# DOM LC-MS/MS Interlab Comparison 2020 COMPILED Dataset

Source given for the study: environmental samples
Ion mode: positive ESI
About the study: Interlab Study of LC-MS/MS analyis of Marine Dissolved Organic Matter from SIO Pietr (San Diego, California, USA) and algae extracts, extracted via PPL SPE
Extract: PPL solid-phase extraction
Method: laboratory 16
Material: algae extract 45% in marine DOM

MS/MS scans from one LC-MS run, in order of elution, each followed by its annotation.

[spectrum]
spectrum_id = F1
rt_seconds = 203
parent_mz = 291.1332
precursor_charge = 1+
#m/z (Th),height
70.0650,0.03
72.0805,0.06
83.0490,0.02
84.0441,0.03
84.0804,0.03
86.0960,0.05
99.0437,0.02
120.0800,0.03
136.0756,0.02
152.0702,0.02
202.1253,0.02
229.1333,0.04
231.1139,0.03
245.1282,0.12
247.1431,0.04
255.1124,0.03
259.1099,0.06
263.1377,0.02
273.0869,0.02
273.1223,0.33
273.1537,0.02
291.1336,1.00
Composition C15H19N2O4+; not identified further. Estimated probability 0.97.
Annotated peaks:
  291.1336: C15H19N2O4+ precursor
  273.1223: C15H17N2O3+ loss of H2O
  263.1377: C14H19N2O3+ loss of CO
  255.1124: C15H15N2O2+ loss of 2 H2O
  247.1431: C14H19N2O2+ loss of CO2
  245.1282: C14H17N2O2+ loss of CH2O2
  229.1333: C14H17N2O+ loss of CH2O3
  152.0702: C8H10NO2+
  136.0756: C8H10NO+
  120.0800: C8H10N+
  99.0437: C5H7O2+
  86.0960: C5H12N+
  84.0804: C5H10N+
  84.0441: C4H6NO+
  83.0490: C5H7O+
  72.0805: C4H10N+
  70.0650: C4H8N+

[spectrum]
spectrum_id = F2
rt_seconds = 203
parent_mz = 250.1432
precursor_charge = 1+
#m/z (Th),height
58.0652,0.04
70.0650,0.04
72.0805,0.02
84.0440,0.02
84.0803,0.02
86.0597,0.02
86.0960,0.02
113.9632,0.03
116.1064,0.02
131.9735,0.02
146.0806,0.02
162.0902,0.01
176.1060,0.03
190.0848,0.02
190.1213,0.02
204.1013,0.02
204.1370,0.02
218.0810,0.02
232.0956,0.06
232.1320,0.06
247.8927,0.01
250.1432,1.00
Composition C14H20NO3+; not identified further. Estimated probability 0.97.
Annotated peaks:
  250.1432: C14H20NO3+ precursor
  232.1320: C14H18NO2+ loss of H2O
  204.1370: C13H18NO+ loss of CH2O2
  204.1013: C12H14NO2+ loss of C2H6O
  190.1213: C12H16NO+ loss of C2H4O2
  190.0848: C11H12NO2+ loss of C3H8O
  176.1060: C11H14NO+ loss of C3H6O2
  162.0902: C10H12NO+ loss of C4H8O2
  146.0806: C6H12NO3+
  116.1064: C6H14NO+
  86.0960: C5H12N+
  86.0597: C4H8NO+
  84.0803: C5H10N+
  84.0440: C4H6NO+
  72.0805: C4H10N+
  70.0650: C4H8N+
  58.0652: C3H8N+

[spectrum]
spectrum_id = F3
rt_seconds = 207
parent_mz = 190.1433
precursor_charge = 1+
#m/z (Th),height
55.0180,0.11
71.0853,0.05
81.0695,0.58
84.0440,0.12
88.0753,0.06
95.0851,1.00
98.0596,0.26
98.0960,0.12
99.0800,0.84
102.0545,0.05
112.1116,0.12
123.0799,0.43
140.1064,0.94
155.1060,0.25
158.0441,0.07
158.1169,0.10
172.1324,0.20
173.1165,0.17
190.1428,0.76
Composition C9H20NO3+; not identified further. Estimated probability 1.00.
Annotated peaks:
  190.1428: C9H20NO3+ precursor
  173.1165: C9H17O3+ loss of NH3
  172.1324: C9H18NO2+ loss of H2O
  158.1169: C8H16NO2+ loss of CH4O
  155.1060: C9H15O2+ loss of H2O + NH3
  140.1064: C8H14NO+ loss of CH6O2
  123.0799: C8H11O+ loss of CH9NO2
  112.1116: C7H14N+ loss of C2H6O3
  102.0545: C4H8NO2+ loss of C5H12O
  99.0800: C6H11O+ loss of C3H9NO2
  98.0960: C6H12N+ loss of C3H8O3
  98.0596: C5H8NO+ loss of C4H12O2
  95.0851: C7H11+ loss of C2H9NO3
  88.0753: C4H10NO+
  84.0440: C4H6NO+
  81.0695: C6H9+
  71.0853: C5H11+
  55.0180: C3H3O+

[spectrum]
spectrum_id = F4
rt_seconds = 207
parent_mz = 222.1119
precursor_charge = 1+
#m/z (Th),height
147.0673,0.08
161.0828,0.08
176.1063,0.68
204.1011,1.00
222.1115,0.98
Ion C12H16NO3+, likely [M+H]+ of C12H15NO3; structure open. Estimated probability 0.92.
Annotated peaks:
  222.1115: C12H16NO3+ precursor
  204.1011: C12H14NO2+ loss of H2O
  176.1063: C11H14NO+ loss of CH2O2

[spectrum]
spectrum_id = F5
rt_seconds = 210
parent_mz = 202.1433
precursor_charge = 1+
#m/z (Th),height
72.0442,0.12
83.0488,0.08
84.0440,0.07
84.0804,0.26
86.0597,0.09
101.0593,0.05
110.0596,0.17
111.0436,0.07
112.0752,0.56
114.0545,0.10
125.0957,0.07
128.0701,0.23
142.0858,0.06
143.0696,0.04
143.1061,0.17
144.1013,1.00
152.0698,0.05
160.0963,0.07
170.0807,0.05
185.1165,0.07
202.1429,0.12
Ion C10H20NO3+, likely [M+H]+ of C10H19NO3; structure open. Estimated probability 0.85.
Annotated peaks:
  202.1429: C10H20NO3+ precursor
  185.1165: C10H17O3+ loss of NH3
  160.0963: C7H14NO3+ loss of C3H6
  144.1013: C7H14NO2+ loss of C3H6O
  143.1061: C8H15O2+ loss of C2H5NO
  143.0696: C7H11O3+ loss of C3H9N
  142.0858: C7H12NO2+ loss of C3H8O
  128.0701: C6H10NO2+ loss of C4H10O
  125.0957: C8H13O+ loss of C2H7NO2
  114.0545: C5H8NO2+ loss of C5H12O
  112.0752: C6H10NO+ loss of C4H10O2
  111.0436: C6H7O2+ loss of C4H13NO
  110.0596: C6H8NO+ loss of C4H12O2
  101.0593: C5H9O2+
  86.0597: C4H8NO+
  84.0804: C5H10N+
  84.0440: C4H6NO+
  83.0488: C5H7O+
  72.0442: C3H6NO+

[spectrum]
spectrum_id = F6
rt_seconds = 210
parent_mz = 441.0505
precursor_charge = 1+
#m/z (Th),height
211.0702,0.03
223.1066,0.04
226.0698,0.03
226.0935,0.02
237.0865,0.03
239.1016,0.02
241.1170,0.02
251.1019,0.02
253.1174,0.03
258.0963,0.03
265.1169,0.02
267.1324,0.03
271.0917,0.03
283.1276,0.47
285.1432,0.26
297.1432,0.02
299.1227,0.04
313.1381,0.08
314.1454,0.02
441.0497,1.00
Unknown.

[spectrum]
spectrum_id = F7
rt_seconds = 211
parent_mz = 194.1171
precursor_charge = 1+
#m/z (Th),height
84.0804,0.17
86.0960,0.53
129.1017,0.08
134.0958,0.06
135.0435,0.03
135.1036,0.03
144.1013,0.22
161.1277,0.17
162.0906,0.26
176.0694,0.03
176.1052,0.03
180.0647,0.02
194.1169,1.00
Composition C11H16NO2+; not identified further. Estimated probability 0.98.
Annotated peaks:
  194.1169: C11H16NO2+ precursor
  162.0906: C10H12NO+ loss of CH4O
  144.1013: C7H14NO2+ loss of C4H2
  135.0435: C8H7O2+ loss of C3H9N
  134.0958: C9H12N+ loss of C2H4O2
  86.0960: C5H12N+
  84.0804: C5H10N+

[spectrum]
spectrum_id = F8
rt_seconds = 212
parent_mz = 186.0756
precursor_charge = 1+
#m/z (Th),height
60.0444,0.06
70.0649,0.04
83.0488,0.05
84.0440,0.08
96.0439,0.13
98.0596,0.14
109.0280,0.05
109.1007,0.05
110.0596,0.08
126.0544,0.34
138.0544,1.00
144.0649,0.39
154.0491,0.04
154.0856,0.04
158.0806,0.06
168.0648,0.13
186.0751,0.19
Composition C8H12NO4+; not identified further. Class: Organooxygen compounds. Estimated probability 1.00.
Annotated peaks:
  186.0751: C8H12NO4+ precursor
  168.0648: C8H10NO3+ loss of H2O
  158.0806: C7H12NO3+ loss of CO
  154.0491: C7H8NO3+ loss of CH4O
  144.0649: C6H10NO3+ loss of C2H2O
  138.0544: C7H8NO2+ loss of CH4O2
  126.0544: C6H8NO2+ loss of C2H4O2
  110.0596: C6H8NO+ loss of C2H4O3
  109.0280: C6H5O2+ loss of C2H7NO2
  98.0596: C5H8NO+ loss of C3H4O3
  96.0439: C5H6NO+ loss of C3H6O3
  84.0440: C4H6NO+
  83.0488: C5H7O+
  70.0649: C4H8N+
  60.0444: C2H6NO+

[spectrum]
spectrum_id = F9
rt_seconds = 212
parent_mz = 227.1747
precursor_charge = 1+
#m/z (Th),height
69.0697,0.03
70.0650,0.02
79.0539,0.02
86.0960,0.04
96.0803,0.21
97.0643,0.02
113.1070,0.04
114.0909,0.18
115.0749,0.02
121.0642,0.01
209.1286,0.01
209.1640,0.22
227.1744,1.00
Composition C12H23N2O2+; not identified further. Estimated probability 0.99.
Annotated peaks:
  227.1744: C12H23N2O2+ precursor
  209.1640: C12H21N2O+ loss of H2O
  121.0642: C8H9O+
  115.0749: C6H11O2+
  114.0909: C6H12NO+
  113.1070: C6H13N2+
  97.0643: C6H9O+
  96.0803: C6H10N+
  86.0960: C5H12N+
  79.0539: C6H7+
  70.0650: C4H8N+
  69.0697: C5H9+

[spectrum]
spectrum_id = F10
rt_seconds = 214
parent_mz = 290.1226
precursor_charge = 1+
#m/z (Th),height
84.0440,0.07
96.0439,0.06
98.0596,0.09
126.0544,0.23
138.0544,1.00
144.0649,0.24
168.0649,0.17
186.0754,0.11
Composition C12H20NO7+; not identified further. Class: Organooxygen compounds. Estimated probability 1.00.
Annotated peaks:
  186.0754: C8H12NO4+
  168.0649: C8H10NO3+
  144.0649: C6H10NO3+
  138.0544: C7H8NO2+
  126.0544: C6H8NO2+
  98.0596: C5H8NO+
  96.0439: C5H6NO+
  84.0440: C4H6NO+

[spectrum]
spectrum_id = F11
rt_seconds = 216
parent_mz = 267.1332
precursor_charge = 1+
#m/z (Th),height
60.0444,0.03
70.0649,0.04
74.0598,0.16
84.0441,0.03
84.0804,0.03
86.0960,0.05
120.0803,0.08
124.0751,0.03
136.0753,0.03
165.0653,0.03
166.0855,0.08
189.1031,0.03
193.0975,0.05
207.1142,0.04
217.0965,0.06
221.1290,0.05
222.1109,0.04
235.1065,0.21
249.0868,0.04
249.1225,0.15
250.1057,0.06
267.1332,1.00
Ion C13H19N2O4+, likely [M+H]+ of C13H18N2O4; structure open. Class: Carboxylic acids and derivatives. Estimated probability 0.95.
Annotated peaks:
  267.1332: C13H19N2O4+ precursor
  250.1057: C13H16NO4+ loss of NH3
  249.1225: C13H17N2O3+ loss of H2O
  235.1065: C12H15N2O3+ loss of CH4O
  222.1109: C12H16NO3+ loss of CH3NO
  217.0965: C12H13N2O2+ loss of CH6O2
  166.0855: C9H12NO2+
  165.0653: C8H9N2O2+
  136.0753: C8H10NO+
  124.0751: C7H10NO+
  120.0803: C8H10N+
  86.0960: C5H12N+
  84.0804: C5H10N+
  84.0441: C4H6NO+
  74.0598: C3H8NO+
  70.0649: C4H8N+
  60.0444: C2H6NO+
Ranked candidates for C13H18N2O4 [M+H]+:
  H-Thr-Phe-OH, CC(O)C(N)C(=O)NC(Cc1ccccc1)C(=O)O 0.18
  none of these 0.82

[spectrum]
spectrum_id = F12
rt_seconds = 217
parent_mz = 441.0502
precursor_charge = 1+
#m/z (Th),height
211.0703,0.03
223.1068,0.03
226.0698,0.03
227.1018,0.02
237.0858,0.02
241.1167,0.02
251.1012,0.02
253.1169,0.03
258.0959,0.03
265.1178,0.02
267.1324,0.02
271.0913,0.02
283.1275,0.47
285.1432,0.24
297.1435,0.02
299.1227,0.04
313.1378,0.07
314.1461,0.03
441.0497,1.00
No annotation.
